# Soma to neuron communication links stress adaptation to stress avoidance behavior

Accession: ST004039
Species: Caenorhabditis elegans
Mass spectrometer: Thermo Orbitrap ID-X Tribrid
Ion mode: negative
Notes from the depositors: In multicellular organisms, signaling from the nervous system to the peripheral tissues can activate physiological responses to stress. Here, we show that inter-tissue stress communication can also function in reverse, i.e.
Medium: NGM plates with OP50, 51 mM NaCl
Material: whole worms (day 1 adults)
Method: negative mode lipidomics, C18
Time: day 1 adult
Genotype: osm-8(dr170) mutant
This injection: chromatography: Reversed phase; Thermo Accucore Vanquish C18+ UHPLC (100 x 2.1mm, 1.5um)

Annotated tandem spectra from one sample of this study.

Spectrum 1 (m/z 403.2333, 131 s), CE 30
strong (>30%): 59.0138 [C2H3O2-]
medium (5-30%): 97.0659 [C6H9O-] 99.0452 [C5H7O2-] 113.0615 [C6H9O2-]
Ion formula C20H35O8-; adduct and structure open. Confidence 0.98.

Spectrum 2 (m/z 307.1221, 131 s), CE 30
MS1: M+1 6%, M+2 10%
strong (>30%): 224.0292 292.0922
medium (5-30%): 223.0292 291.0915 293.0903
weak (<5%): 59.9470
No annotation.

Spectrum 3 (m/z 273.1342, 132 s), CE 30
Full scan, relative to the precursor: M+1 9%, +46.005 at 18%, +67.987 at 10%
strong (>30%): 59.0138 [C2H3O2-] 87.0088 [C3H3O3-] 213.0776 [C10H13O5-] 273.1357 [C13H21O6- (precursor)]
medium (5-30%): 61.0914 113.0613 [C6H9O2-] 169.0882 242.0432
Ion formula C13H21O6-; adduct and structure open. Confidence 1.00.

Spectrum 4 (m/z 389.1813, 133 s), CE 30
strong (>30%): 59.0138 [C2H3O2-]
medium (5-30%): 77.9668 87.0089 [C3H3O3-] 190.0910 291.0910
Ion formula C18H29O9-; adduct and structure open. Confidence 0.95.

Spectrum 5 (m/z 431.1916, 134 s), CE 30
strong (>30%): 59.0138 [C2H3O2-]
medium (5-30%): 70.0692 73.0298 [C3H5O2-] 81.8760 113.0616 [C6H9O2-]
Ion formula C20H31O10-; adduct and structure open. Confidence 0.95.

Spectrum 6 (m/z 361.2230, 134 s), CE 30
strong (>30%): 59.0137 [C2H3O2-]
medium (5-30%): 78.0980 94.0898 95.0511 [C6H7O-] 216.1848
Ion formula C18H33O7-; adduct and structure open. Confidence 0.93.

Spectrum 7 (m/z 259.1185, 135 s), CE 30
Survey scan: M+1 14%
strong (>30%): 59.0139 [C2H3O2-] 87.0086 [C3H3O3-] 259.1195 [C12H19O6- (precursor)]
medium (5-30%): 73.0295 [C3H5O2-] 98.0488 99.0451 [C5H7O2-] 111.0812 [C7H11O-]
Ion formula C12H19O6-; adduct and structure open. Confidence 1.00.

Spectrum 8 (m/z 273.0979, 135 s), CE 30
strong (>30%): 59.0137 [C2H3O2-] 87.0090 [C3H3O3-] 213.0774 [C10H13O5-] 273.0987 [C12H17O7- (precursor)]
medium (5-30%): 57.0346 [C3H5O-] 70.9996 116.0601 198.1907
Ion formula C12H17O7-; adduct and structure open. Confidence 0.99.

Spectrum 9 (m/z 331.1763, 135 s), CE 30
strong (>30%): 59.0137 [C2H3O2-]
medium (5-30%): 84.1097 84.8895 87.0092 [C3H3O3-] 143.0707 [C7H11O3-] 271.1186 [C13H19O6-] 331.1761 [C16H27O7- (precursor)]
Ion formula C16H27O7-; adduct and structure open. Confidence 0.98.

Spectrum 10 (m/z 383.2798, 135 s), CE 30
strong (>30%): 59.0140 [C2H3O2-] 74.0673 373.8318 383.2812 [C22H39O5- (precursor)]
Ion formula C22H39O5-; adduct and structure open. Confidence 0.95.

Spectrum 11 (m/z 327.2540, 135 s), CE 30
strong (>30%): 59.0140 [C2H3O2-] 327.2560 [C19H35O4- (precursor)]
medium (5-30%): 87.0292 99.0450 [C5H7O2-] 246.8667
Ion formula C19H35O4-; adduct and structure open. Confidence 0.93.

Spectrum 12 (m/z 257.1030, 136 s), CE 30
strong (>30%): 83.0506 [C5H7O-] 84.8902 87.0090 [C3H3O3-] 127.1719 153.0923 [C9H13O2-] 257.1044 [C12H17O6- (precursor)]
Ion formula C12H17O6-; adduct and structure open. Confidence 0.97.

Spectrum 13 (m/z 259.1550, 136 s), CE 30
strong (>30%): 59.0139 [C2H3O2-] 87.0086 [C3H3O3-] 259.1530 [C13H23O5- (precursor)]
medium (5-30%): 57.0346 [C3H5O-] 73.0296 [C3H5O2-] 116.9138 143.0711 [C7H11O3-] 200.0015
Ion formula C13H23O5-; adduct and structure open. Confidence 1.00.

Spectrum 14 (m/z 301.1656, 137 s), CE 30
strong (>30%): 59.0138 [C2H3O2-] 87.0087 [C3H3O3-] 301.1639 [C15H25O6- (precursor)]
medium (5-30%): 52.9564 93.0438
Ion formula C15H25O6-; adduct and structure open. Confidence 0.96.

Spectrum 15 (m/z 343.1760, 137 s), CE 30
strong (>30%): 59.0137 [C2H3O2-] 87.0083 [C3H3O3-] 336.7375
medium (5-30%): 71.0136 [C3H3O2-] 77.0571 149.1820
Ion formula C17H27O7-; adduct and structure open. Confidence 0.95.

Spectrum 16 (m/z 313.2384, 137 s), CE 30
strong (>30%): 59.0138 [C2H3O2-] 313.2396 [C18H33O4- (precursor)]
medium (5-30%): 287.9376 295.2278 [C18H31O3-]
Ion formula C18H33O4-; adduct and structure open. Confidence 0.98.

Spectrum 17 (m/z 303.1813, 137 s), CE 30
strong (>30%): 59.0139 [C2H3O2-]
medium (5-30%): 61.0409 87.0091 [C3H3O3-] 97.0296 [C5H5O2-] 234.2547
Ion formula C15H27O6-; adduct and structure open. Confidence 0.93.

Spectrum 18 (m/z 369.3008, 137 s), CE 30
strong (>30%): 59.0138 [C2H3O2-] 369.3017 [C22H41O4- (precursor)]
medium (5-30%): 139.0753
Ion formula C22H41O4-; adduct and structure open. Confidence 0.97.
